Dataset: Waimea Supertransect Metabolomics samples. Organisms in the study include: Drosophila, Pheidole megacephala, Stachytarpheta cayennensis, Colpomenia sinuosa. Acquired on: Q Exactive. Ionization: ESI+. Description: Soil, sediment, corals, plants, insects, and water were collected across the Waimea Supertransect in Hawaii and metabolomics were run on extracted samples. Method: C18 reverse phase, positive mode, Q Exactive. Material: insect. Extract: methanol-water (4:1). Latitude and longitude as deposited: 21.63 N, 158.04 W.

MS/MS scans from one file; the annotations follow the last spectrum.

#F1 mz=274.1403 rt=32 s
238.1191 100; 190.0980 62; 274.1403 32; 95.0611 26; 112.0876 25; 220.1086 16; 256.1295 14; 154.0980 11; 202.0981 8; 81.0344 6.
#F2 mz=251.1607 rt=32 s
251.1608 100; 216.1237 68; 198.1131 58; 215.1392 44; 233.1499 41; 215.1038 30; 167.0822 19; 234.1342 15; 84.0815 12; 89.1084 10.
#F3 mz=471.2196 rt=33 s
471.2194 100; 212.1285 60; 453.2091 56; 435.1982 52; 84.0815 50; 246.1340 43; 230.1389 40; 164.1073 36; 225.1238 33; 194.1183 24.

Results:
F1 (274.1403): C11H20N3O5+; most likely C11H19N3O5 as [M+H]+. No structure assigned.
Peak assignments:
- 274.1403: precursor
- 238.1191: C11H16N3O3+ (2 H2O lost)
- 220.1086: C11H14N3O2+ (3 H2O lost)
- 202.0981: C11H12N3O+ (H8O4 lost)
- 190.0980: C10H12N3O+ (CH8O4 lost)
- 154.0980: C7H12N3O+ (C4H8O4 lost)
- 112.0876: C5H10N3+ (C6H10O5 lost)
- 95.0611: C5H7N2+ (C6H13NO5 lost)
- 81.0344: C5H5O+ (C6H15N3O4 lost)
Candidates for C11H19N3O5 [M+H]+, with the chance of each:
- O=CC(NCCc1c[nH]cn1)C(O)C(O)C(O)CO (in silico): 8%
- O=C(CNCCc1cnc[nH]1)C(O)C(O)C(O)CO (in silico): 5%
- none of these: 87%
F2 (251.1607): C10H23N2O5+; most likely C10H22N2O5 as [M+H]+. No structure assigned. Class: Organooxygen compounds.
Peak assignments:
- 251.1608: precursor
- 234.1342: C10H20NO5+ (NH3 lost)
- 216.1237: C10H18NO4+ (H2O + NH3 lost)
- 198.1131: C10H16NO3+ (2 H2O + NH3 lost)
- 167.0822: C8H11N2O2+ (C2H12O3 lost)
- 89.1084: C4H13N2+ (C6H10O5 lost)
- 84.0815: C5H10N+ (C5H13NO5 lost)
Candidates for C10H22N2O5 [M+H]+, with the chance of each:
- NCCCCNCC(=O)C(O)C(O)C(O)CO (in silico): 7%
- NCCCCNCC1(O)OC(CO)C(O)C1O (in silico): 3%
- NCCCCNCC1(O)OCC(O)C(O)C1O (in silico): 3%
- none of these: 87%
F3 (471.2196): The ion is C18H35N2O12+.
Peak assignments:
- 471.2194: precursor
- 453.2091: C18H33N2O11+ (H2O lost)
- 435.1982: C18H31N2O10+ (2 H2O lost)
- 225.1238: C11H17N2O3+
- 212.1285: C11H18NO3+
- 194.1183: C11H16NO2+
- 164.1073: C10H14NO+
- 84.0815: C5H10N+
